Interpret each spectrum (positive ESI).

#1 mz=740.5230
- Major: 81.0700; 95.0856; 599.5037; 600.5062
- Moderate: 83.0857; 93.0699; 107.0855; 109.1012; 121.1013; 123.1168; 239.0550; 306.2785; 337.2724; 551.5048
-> Ion formula C41H75NO8P+; adduct and structure open. Class: Glycerophospholipids. Elutes at 362 s.
Assigned peaks: m/z 81.0700 C6H9+; m/z 83.0857 C6H11+; m/z 93.0699 C7H9+; m/z 95.0856 C7H11+; m/z 107.0855 C8H11+; m/z 109.1012 C8H13+; m/z 121.1013 C9H13+; m/z 123.1168 C9H15+; m/z 306.2785 C20H36NO+; m/z 337.2724 C21H37O3+; m/z 551.5048 C35H67O4+; m/z 599.5037 C39H67O4+

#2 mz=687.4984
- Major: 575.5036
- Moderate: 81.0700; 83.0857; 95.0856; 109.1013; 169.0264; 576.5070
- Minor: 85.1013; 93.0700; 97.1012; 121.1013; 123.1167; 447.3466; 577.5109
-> Likely formula C38H71O8P ([M+H]+, ion C38H72O8P+). Class: Glycerophospholipids. Elutes at 363 s.
Assigned peaks: m/z 81.0700 C6H9+; m/z 83.0857 C6H11+; m/z 85.1013 C6H13+; m/z 93.0700 C7H9+; m/z 95.0856 C7H11+; m/z 97.1012 C7H13+; m/z 109.1013 C8H13+; m/z 121.1013 C9H13+; m/z 123.1167 C9H15+; m/z 169.0264 C4H10O5P+; m/z 447.3466 C28H47O4+; m/z 575.5036 C37H67O4+
Chance of each structure for C38H71O8P [M+H]+: 0.30 CCCCCC=CCC=CCCCCCCCC(=O)OC(COC(=O)CCCCCCCCCCCCCCC)COP(=O)(O)OC; 0.05 CCCCCC=CCC=CCCCCCCCC(=O)OCC(COP(=O)(O)OC)OC(=O)CCCCCCCCCCCCCCC (in silico); 0.65 something else

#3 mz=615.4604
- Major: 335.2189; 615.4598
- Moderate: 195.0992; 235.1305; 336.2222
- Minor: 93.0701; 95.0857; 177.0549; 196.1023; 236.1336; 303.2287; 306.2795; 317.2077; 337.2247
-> Likely formula C36H64O6 ([M+Na]+, ion C36H64NaO6+). Class: Fatty Acyls. Elutes at 363 s.
Assigned peaks: m/z 177.0549 C10H9O3+; m/z 195.0992 C9H16NaO3+; m/z 235.1305 C12H20NaO3+; m/z 303.2287 C18H32NaO2+; m/z 335.2189 C18H32NaO4+; m/z 615.4598 C36H64NaO6+ (precursor)

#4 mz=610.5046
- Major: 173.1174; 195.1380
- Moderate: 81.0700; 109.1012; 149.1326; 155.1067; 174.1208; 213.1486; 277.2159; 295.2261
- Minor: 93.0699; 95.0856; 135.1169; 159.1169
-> Likely formula C36H64O6 ([M+NH4]+, ion C36H68NO6+). Class: Fatty Acyls. Elutes at 364 s.
Assigned peaks: m/z 81.0700 C6H9+; m/z 93.0699 C7H9+; m/z 95.0856 C7H11+; m/z 109.1012 C8H13+; m/z 135.1169 C10H15+; m/z 149.1326 C11H17+; m/z 155.1067 C9H15O2+; m/z 159.1169 C12H15+; m/z 173.1174 C9H17O3+; m/z 195.1380 C12H19O2+; m/z 213.1486 C12H21O3+; m/z 277.2159 C18H29O2+; m/z 295.2261 C18H31O3+

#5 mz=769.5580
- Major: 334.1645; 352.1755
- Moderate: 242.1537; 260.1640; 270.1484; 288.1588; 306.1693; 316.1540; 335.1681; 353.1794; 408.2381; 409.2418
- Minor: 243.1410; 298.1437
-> Unknown. Elutes at 365 s.

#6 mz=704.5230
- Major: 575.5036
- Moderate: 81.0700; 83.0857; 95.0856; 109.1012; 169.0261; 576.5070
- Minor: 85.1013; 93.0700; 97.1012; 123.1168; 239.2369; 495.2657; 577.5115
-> Ion formula C38H75NO8P+; adduct and structure open. Class: Glycerophospholipids. Elutes at 365 s.
Assigned peaks: m/z 81.0700 C6H9+; m/z 83.0857 C6H11+; m/z 85.1013 C6H13+; m/z 93.0700 C7H9+; m/z 95.0856 C7H11+; m/z 97.1012 C7H13+; m/z 109.1012 C8H13+; m/z 123.1168 C9H15+; m/z 169.0261 C4H10O5P+; m/z 239.2369 C16H31O+; m/z 575.5036 C37H67O4+

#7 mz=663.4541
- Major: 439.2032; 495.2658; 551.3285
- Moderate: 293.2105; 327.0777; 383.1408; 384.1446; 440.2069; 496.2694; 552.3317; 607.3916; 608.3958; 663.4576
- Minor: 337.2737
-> Neutral formula C42H63O4P ([M+H]+); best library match Tris(2,4-di-tert-butylphenyl)phosphate, SMILES CC(C)(C)c1ccc(OP(=O)(Oc2ccc(C(C)(C)C)cc2C(C)(C)C)Oc2ccc(C(C)(C)C)cc2C(C)(C)C)c(C(C)(C)C)c1. (Organic acids and derivatives > Organic phosphoric acids and derivatives). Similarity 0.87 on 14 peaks. Elutes at 365 s.
Assigned peaks: m/z 327.0777 C18H16O4P+; m/z 383.1408 C22H24O4P+; m/z 439.2032 C26H32O4P+; m/z 495.2658 C30H40O4P+; m/z 551.3285 C34H48O4P+; m/z 607.3916 C38H56O4P+ loss of C4H8; m/z 663.4576 C42H64O4P+ (precursor)

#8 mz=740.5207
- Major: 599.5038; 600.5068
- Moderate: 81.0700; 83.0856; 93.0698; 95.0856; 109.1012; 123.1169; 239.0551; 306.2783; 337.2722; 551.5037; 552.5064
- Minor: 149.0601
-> Fragments are those of a phosphatidylethanolamine. Mass fits PE 36:4, C41H74NO8P, as [M+H]+. Elutes at 368 s.
Assigned peaks: m/z 81.0700 C6H9+; m/z 83.0856 C6H11+; m/z 93.0698 C7H9+; m/z 95.0856 C7H11+; m/z 109.1012 C8H13+; m/z 123.1169 C9H15+; m/z 149.0601 C9H9O2+; m/z 306.2783 C20H36NO+; m/z 337.2722 C21H37O3+; m/z 551.5037 C35H67O4+; m/z 599.5038 C39H67O4+

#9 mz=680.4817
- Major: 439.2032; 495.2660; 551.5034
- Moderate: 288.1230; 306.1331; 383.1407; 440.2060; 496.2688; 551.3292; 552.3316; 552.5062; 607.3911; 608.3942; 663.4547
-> Ion formula C42H67NO4P+; adduct and structure open. Class: Organic phosphoric acids and derivatives. Elutes at 369 s.
Assigned peaks: m/z 383.1407 C22H24O4P+; m/z 439.2032 C26H32O4P+; m/z 495.2660 C30H40O4P+; m/z 551.3292 C34H48O4P+; m/z 551.5034 C38H65NO+•; m/z 607.3911 C38H56O4P+ loss of C4H11N; m/z 663.4547 C42H64O4P+ loss of NH3

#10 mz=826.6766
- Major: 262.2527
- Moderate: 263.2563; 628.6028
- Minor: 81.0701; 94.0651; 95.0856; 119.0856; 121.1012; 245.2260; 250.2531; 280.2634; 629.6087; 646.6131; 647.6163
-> Likely formula C48H91NO9 ([M+H]+, ion C48H92NO9+). Class: Sphingolipids. Elutes at 370 s.
Assigned peaks: m/z 81.0701 C6H9+; m/z 94.0651 C6H8N+; m/z 95.0856 C7H11+; m/z 119.0856 C9H11+; m/z 121.1012 C9H13+; m/z 245.2260 C18H29+; m/z 250.2531 C17H32N+; m/z 262.2527 C18H32N+; m/z 280.2634 C18H34NO+; m/z 628.6028 C42H78NO2+; m/z 629.6087 C39H81O5+; m/z 646.6131 C42H80NO3+; m/z 647.6163 C46H79O+

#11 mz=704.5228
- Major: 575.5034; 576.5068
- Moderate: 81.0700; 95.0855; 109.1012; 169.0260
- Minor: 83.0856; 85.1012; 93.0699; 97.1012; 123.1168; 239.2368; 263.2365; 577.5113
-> Ion formula C38H75NO8P+; adduct and structure open. Class: Glycerophospholipids. Elutes at 371 s.
Assigned peaks: m/z 81.0700 C6H9+; m/z 83.0856 C6H11+; m/z 85.1012 C6H13+; m/z 93.0699 C7H9+; m/z 95.0855 C7H11+; m/z 97.1012 C7H13+; m/z 109.1012 C8H13+; m/z 123.1168 C9H15+; m/z 169.0260 C4H10O5P+; m/z 239.2368 C16H31O+; m/z 263.2365 C18H31O+; m/z 575.5034 C37H67O4+

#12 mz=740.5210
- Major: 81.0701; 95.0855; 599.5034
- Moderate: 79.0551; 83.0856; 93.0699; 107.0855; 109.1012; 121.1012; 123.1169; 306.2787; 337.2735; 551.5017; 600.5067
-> Ion formula C41H75NO8P+; adduct and structure open. Class: Glycerophospholipids. Elutes at 374 s.
Assigned peaks: m/z 79.0551 C6H7+; m/z 81.0701 C6H9+; m/z 83.0856 C6H11+; m/z 93.0699 C7H9+; m/z 95.0855 C7H11+; m/z 107.0855 C8H11+; m/z 109.1012 C8H13+; m/z 121.1012 C9H13+; m/z 123.1169 C9H15+; m/z 306.2787 C20H36NO+; m/z 337.2735 C21H37O3+; m/z 551.5017 C35H67O4+; m/z 599.5034 C39H67O4+

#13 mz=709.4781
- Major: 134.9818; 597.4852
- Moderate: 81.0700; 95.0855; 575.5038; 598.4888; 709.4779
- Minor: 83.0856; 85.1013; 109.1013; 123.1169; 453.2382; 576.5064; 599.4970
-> Likely formula C38H71O8P ([M+Na]+, ion C38H71NaO8P+). Class: Glycerophospholipids. Elutes at 375 s.
Assigned peaks: m/z 81.0700 C6H9+; m/z 95.0855 C7H11+; m/z 109.1013 C8H13+; m/z 123.1169 C9H15+; m/z 134.9818 CH5NaO4P+; m/z 453.2382 C22H39NaO6P+; m/z 709.4779 C38H71NaO8P+ (precursor)
Chance of each structure for C38H71O8P [M+Na]+: 0.30 CCCCCC=CCC=CCCCCCCCC(=O)OC(COC(=O)CCCCCCCCCCCCCCC)COP(=O)(O)OC; 0.05 CCCCCC=CCC=CCCCCCCCC(=O)OCC(COP(=O)(O)OC)OC(=O)CCCCCCCCCCCCCCC (in silico); 0.04 CCCCCCC=CCC=CCCCCCCCC(=O)OC(COC(=O)CCCCCCCCCCCCCC)COP(=O)(O)OC; 0.03 CCCCCC=CCC=CCCCCCCCCCC(=O)OC(COC(=O)CCCCCCCCCCCCC)COP(=O)(O)OC; 0.58 something else

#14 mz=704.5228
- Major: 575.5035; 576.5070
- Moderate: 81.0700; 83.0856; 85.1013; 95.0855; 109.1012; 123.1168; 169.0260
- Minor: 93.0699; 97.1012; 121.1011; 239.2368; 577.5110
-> Ion formula C38H75NO8P+; adduct and structure open. Class: Glycerophospholipids. Elutes at 376 s.
Assigned peaks: m/z 81.0700 C6H9+; m/z 83.0856 C6H11+; m/z 85.1013 C6H13+; m/z 93.0699 C7H9+; m/z 95.0855 C7H11+; m/z 97.1012 C7H13+; m/z 109.1012 C8H13+; m/z 121.1011 C9H13+; m/z 123.1168 C9H15+; m/z 169.0260 C4H10O5P+; m/z 239.2368 C16H31O+; m/z 575.5035 C37H67O4+

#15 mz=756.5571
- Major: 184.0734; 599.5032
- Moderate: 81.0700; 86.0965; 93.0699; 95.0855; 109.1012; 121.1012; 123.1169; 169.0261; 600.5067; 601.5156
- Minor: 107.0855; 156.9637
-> [M+H]+ of PC 34:3, C42H78NO8P (rule-based lipid annotation). Only the total of carbons and double bonds is known. Elutes at 379 s.
Assigned peaks: m/z 81.0700 C6H9+; m/z 86.0965 C5H12N+; m/z 93.0699 C7H9+; m/z 95.0855 C7H11+; m/z 107.0855 C8H11+; m/z 109.1012 C8H13+; m/z 121.1012 C9H13+; m/z 123.1169 C9H15+; m/z 169.0261 C4H10O5P+; m/z 184.0734 C5H15NO4P+; m/z 599.5032 C39H67O4+; m/z 601.5156 C39H69O4+

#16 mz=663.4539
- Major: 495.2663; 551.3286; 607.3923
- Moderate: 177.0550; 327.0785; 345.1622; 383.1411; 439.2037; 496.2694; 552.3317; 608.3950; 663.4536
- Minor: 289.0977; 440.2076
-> [M+H]+, C42H63O4P, CC(C)(C)c1ccc(OP(=O)(Oc2ccc(C(C)(C)C)cc2C(C)(C)C)Oc2ccc(C(C)(C)C)cc2C(C)(C)C)c(C(C)(C)C)c1, Tris(2,4-di-tert-butylphenyl)phosphate [level 2] Stereochemistry is not determined. Belongs to Organic phosphoric acids and derivatives. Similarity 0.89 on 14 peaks. Elutes at 381 s.
Assigned peaks: m/z 327.0785 C18H16O4P+; m/z 383.1411 C22H24O4P+; m/z 439.2037 C26H32O4P+; m/z 495.2663 C30H40O4P+; m/z 551.3286 C34H48O4P+; m/z 607.3923 C38H56O4P+ loss of C4H8; m/z 663.4536 C42H64O4P+ (precursor)

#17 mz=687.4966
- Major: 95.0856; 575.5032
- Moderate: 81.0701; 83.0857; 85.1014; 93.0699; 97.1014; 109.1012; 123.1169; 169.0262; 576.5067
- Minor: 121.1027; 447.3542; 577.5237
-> Likely formula C38H71O8P ([M+H]+, ion C38H72O8P+). Class: Glycerophospholipids. Elutes at 381 s.
Assigned peaks: m/z 81.0701 C6H9+; m/z 83.0857 C6H11+; m/z 85.1014 C6H13+; m/z 93.0699 C7H9+; m/z 95.0856 C7H11+; m/z 97.1014 C7H13+; m/z 109.1012 C8H13+; m/z 123.1169 C9H15+; m/z 169.0262 C4H10O5P+; m/z 575.5032 C37H67O4+
Chance of each structure for C38H71O8P [M+H]+: 0.30 CCCCCC=CCC=CCCCCCCCC(=O)OC(COC(=O)CCCCCCCCCCCCCCC)COP(=O)(O)OC; 0.05 CCCCCC=CCC=CCCCCCCCC(=O)OCC(COP(=O)(O)OC)OC(=O)CCCCCCCCCCCCCCC (in silico); 0.65 something else

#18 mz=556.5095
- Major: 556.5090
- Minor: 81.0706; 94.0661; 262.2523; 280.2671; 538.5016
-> Ion C37H66NO2+; neutral C37H65NO2, RDBE 6; structure open. Elutes at 386 s.
Assigned peaks: m/z 81.0706 C6H9+; m/z 94.0661 C6H8N+; m/z 262.2523 C18H32N+; m/z 538.5016 C37H64NO+ loss of H2O; m/z 556.5090 C37H66NO2+ (precursor)

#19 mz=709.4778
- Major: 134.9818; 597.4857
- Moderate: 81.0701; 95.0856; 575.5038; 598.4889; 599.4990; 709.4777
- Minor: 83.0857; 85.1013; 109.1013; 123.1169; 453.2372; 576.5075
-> Likely formula C38H71O8P ([M+Na]+, ion C38H71NaO8P+). Class: Glycerophospholipids. Elutes at 387 s.
Assigned peaks: m/z 81.0701 C6H9+; m/z 83.0857 C6H11+; m/z 85.1013 C6H13+; m/z 95.0856 C7H11+; m/z 109.1013 C8H13+; m/z 123.1169 C9H15+; m/z 134.9818 CH5NaO4P+; m/z 599.4990 C37H68NaO4+; m/z 709.4777 C38H71NaO8P+ (precursor)
Chance of each structure for C38H71O8P [M+Na]+: 0.30 CCCCCC=CCC=CCCCCCCCC(=O)OC(COC(=O)CCCCCCCCCCCCCCC)COP(=O)(O)OC; 0.05 CCCCCC=CCC=CCCCCCCCC(=O)OCC(COP(=O)(O)OC)OC(=O)CCCCCCCCCCCCCCC (in silico); 0.04 CCCCCCC=CCC=CCCCCCCCC(=O)OC(COC(=O)CCCCCCCCCCCCCC)COP(=O)(O)OC; 0.03 CCCCCC=CCC=CCCCCCCCCCC(=O)OC(COC(=O)CCCCCCCCCCCCC)COP(=O)(O)OC; 0.58 something else

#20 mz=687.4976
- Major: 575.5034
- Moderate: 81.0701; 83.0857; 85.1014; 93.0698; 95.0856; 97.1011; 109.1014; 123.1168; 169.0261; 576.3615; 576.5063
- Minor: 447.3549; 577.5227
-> Likely formula C38H71O8P ([M+H]+, ion C38H72O8P+). Class: Glycerophospholipids. Elutes at 387 s.
Assigned peaks: m/z 81.0701 C6H9+; m/z 83.0857 C6H11+; m/z 85.1014 C6H13+; m/z 93.0698 C7H9+; m/z 95.0856 C7H11+; m/z 97.1011 C7H13+; m/z 109.1014 C8H13+; m/z 123.1168 C9H15+; m/z 169.0261 C4H10O5P+; m/z 575.5034 C37H67O4+; m/z 577.5227 C37H69O4+
Chance of each structure for C38H71O8P [M+H]+: 0.30 CCCCCC=CCC=CCCCCCCCC(=O)OC(COC(=O)CCCCCCCCCCCCCCC)COP(=O)(O)OC; 0.05 CCCCCC=CCC=CCCCCCCCC(=O)OCC(COP(=O)(O)OC)OC(=O)CCCCCCCCCCCCCCC (in silico); 0.65 something else

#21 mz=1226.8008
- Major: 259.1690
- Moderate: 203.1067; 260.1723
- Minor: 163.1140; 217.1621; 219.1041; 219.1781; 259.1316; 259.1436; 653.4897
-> Not annotated. Elutes at 388 s.

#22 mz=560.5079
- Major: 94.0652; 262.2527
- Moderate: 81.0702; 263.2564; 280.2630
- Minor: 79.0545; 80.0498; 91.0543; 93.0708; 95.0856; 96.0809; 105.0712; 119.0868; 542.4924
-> Likely formula C36H65NO3 ([M+H]+, ion C36H66NO3+). Elutes at 388 s.
Assigned peaks: m/z 79.0545 C6H7+; m/z 80.0498 C5H6N+; m/z 81.0702 C6H9+; m/z 91.0543 C7H7+; m/z 93.0708 C7H9+; m/z 94.0652 C6H8N+; m/z 95.0856 C7H11+; m/z 96.0809 C6H10N+; m/z 262.2527 C18H32N+; m/z 280.2630 C18H34NO+; m/z 542.4924 C36H64NO2+ loss of H2O

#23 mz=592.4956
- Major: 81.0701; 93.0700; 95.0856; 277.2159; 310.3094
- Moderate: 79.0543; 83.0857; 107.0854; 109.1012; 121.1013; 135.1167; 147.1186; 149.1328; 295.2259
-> Ion formula C36H66NO5+; adduct and structure open. Elutes at 392 s.
Assigned peaks: m/z 79.0543 C6H7+; m/z 81.0701 C6H9+; m/z 83.0857 C6H11+; m/z 93.0700 C7H9+; m/z 95.0856 C7H11+; m/z 107.0854 C8H11+; m/z 109.1012 C8H13+; m/z 121.1013 C9H13+; m/z 135.1167 C10H15+; m/z 149.1328 C11H17+; m/z 277.2159 C18H29O2+; m/z 295.2259 C18H31O3+; m/z 310.3094 C20H40NO+

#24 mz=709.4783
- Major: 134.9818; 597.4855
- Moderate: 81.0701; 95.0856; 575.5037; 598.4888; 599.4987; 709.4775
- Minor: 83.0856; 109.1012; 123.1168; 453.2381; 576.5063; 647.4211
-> Likely formula C38H71O8P ([M+Na]+, ion C38H71NaO8P+). Class: Glycerophospholipids. Elutes at 393 s.
Assigned peaks: m/z 81.0701 C6H9+; m/z 83.0856 C6H11+; m/z 95.0856 C7H11+; m/z 109.1012 C8H13+; m/z 134.9818 CH5NaO4P+; m/z 453.2381 C22H39NaO6P+; m/z 599.4987 C37H68NaO4+; m/z 709.4775 C38H71NaO8P+ (precursor)
Chance of each structure for C38H71O8P [M+Na]+: 0.30 CCCCCC=CCC=CCCCCCCCC(=O)OC(COC(=O)CCCCCCCCCCCCCCC)COP(=O)(O)OC; 0.05 CCCCCC=CCC=CCCCCCCCC(=O)OCC(COP(=O)(O)OC)OC(=O)CCCCCCCCCCCCCCC (in silico); 0.04 CCCCCCC=CCC=CCCCCCCCC(=O)OC(COC(=O)CCCCCCCCCCCCCC)COP(=O)(O)OC; 0.03 CCCCCC=CCC=CCCCCCCCCCC(=O)OC(COC(=O)CCCCCCCCCCCCC)COP(=O)(O)OC; 0.58 something else

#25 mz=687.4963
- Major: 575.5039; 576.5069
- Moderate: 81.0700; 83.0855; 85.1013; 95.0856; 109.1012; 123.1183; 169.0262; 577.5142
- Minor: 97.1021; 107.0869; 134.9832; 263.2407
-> Likely formula C38H71O8P ([M+H]+, ion C38H72O8P+). Class: Glycerophospholipids. Elutes at 393 s.
Assigned peaks: m/z 81.0700 C6H9+; m/z 83.0855 C6H11+; m/z 85.1013 C6H13+; m/z 95.0856 C7H11+; m/z 97.1021 C7H13+; m/z 109.1012 C8H13+; m/z 169.0262 C4H10O5P+; m/z 575.5039 C37H67O4+
Chance of each structure for C38H71O8P [M+H]+: 0.30 CCCCCC=CCC=CCCCCCCCC(=O)OC(COC(=O)CCCCCCCCCCCCCCC)COP(=O)(O)OC; 0.05 CCCCCC=CCC=CCCCCCCCC(=O)OCC(COP(=O)(O)OC)OC(=O)CCCCCCCCCCCCCCC (in silico); 0.65 something else

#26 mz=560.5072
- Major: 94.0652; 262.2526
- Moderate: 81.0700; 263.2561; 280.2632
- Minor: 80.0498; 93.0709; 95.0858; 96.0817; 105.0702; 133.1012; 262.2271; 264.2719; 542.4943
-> Likely formula C36H65NO3 ([M+H]+, ion C36H66NO3+). Elutes at 394 s.
Assigned peaks: m/z 80.0498 C5H6N+; m/z 81.0700 C6H9+; m/z 93.0709 C7H9+; m/z 94.0652 C6H8N+; m/z 95.0858 C7H11+; m/z 96.0817 C6H10N+; m/z 105.0702 C8H9+; m/z 133.1012 C10H13+; m/z 262.2526 C18H32N+; m/z 280.2632 C18H34NO+; m/z 542.4943 C36H64NO2+ loss of H2O

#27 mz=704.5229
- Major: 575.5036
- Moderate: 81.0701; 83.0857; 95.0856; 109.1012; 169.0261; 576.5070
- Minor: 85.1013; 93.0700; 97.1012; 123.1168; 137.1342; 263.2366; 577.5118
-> Ion formula C38H75NO8P+; adduct and structure open. Class: Glycerophospholipids. Elutes at 395 s.
Assigned peaks: m/z 81.0701 C6H9+; m/z 83.0857 C6H11+; m/z 85.1013 C6H13+; m/z 93.0700 C7H9+; m/z 95.0856 C7H11+; m/z 97.1012 C7H13+; m/z 109.1012 C8H13+; m/z 123.1168 C9H15+; m/z 169.0261 C4H10O5P+; m/z 263.2366 C18H31O+; m/z 575.5036 C37H67O4+

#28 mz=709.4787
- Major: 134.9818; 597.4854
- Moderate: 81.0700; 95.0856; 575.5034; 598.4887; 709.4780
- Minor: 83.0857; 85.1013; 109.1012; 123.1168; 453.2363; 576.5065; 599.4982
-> Likely formula C38H71O8P ([M+Na]+, ion C38H71NaO8P+). Class: Glycerophospholipids. Elutes at 399 s.
Assigned peaks: m/z 81.0700 C6H9+; m/z 83.0857 C6H11+; m/z 85.1013 C6H13+; m/z 95.0856 C7H11+; m/z 109.1012 C8H13+; m/z 123.1168 C9H15+; m/z 134.9818 CH5NaO4P+; m/z 453.2363 C22H39NaO6P+; m/z 599.4982 C37H68NaO4+; m/z 709.4780 C38H71NaO8P+ (precursor)
Chance of each structure for C38H71O8P [M+Na]+: 0.30 CCCCCC=CCC=CCCCCCCCC(=O)OC(COC(=O)CCCCCCCCCCCCCCC)COP(=O)(O)OC; 0.05 CCCCCC=CCC=CCCCCCCCC(=O)OCC(COP(=O)(O)OC)OC(=O)CCCCCCCCCCCCCCC (in silico); 0.04 CCCCCCC=CCC=CCCCCCCCC(=O)OC(COC(=O)CCCCCCCCCCCCCC)COP(=O)(O)OC; 0.03 CCCCCC=CCC=CCCCCCCCCCC(=O)OC(COC(=O)CCCCCCCCCCCCC)COP(=O)(O)OC; 0.58 something else

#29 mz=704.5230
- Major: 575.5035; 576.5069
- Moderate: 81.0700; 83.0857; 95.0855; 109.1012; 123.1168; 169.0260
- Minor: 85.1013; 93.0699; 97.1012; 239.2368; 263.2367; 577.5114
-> Ion formula C38H75NO8P+; adduct and structure open. Class: Glycerophospholipids. Elutes at 401 s.
Assigned peaks: m/z 81.0700 C6H9+; m/z 83.0857 C6H11+; m/z 85.1013 C6H13+; m/z 93.0699 C7H9+; m/z 95.0855 C7H11+; m/z 97.1012 C7H13+; m/z 109.1012 C8H13+; m/z 123.1168 C9H15+; m/z 169.0260 C4H10O5P+; m/z 239.2368 C16H31O+; m/z 263.2367 C18H31O+; m/z 575.5035 C37H67O4+

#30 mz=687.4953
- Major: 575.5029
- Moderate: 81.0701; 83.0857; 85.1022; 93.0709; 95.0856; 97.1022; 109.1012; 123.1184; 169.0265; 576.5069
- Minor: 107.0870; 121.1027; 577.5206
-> Likely formula C38H71O8P ([M+H]+, ion C38H72O8P+). Class: Glycerophospholipids. Elutes at 404 s.
Assigned peaks: m/z 81.0701 C6H9+; m/z 83.0857 C6H11+; m/z 85.1022 C6H13+; m/z 93.0709 C7H9+; m/z 95.0856 C7H11+; m/z 97.1022 C7H13+; m/z 109.1012 C8H13+; m/z 169.0265 C4H10O5P+; m/z 575.5029 C37H67O4+; m/z 577.5206 C37H69O4+
Chance of each structure for C38H71O8P [M+H]+: 0.30 CCCCCC=CCC=CCCCCCCCC(=O)OC(COC(=O)CCCCCCCCCCCCCCC)COP(=O)(O)OC; 0.05 CCCCCC=CCC=CCCCCCCCC(=O)OCC(COP(=O)(O)OC)OC(=O)CCCCCCCCCCCCCCC (in silico); 0.65 something else

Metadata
Organism or sample type: Zea mays with Bacillus subtilis
Mass spectrometer: Q-Exactive
Preparation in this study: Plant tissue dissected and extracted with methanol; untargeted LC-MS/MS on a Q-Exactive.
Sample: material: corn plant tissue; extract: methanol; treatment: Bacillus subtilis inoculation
Study: Corn-Bacillus Interaction V
Repository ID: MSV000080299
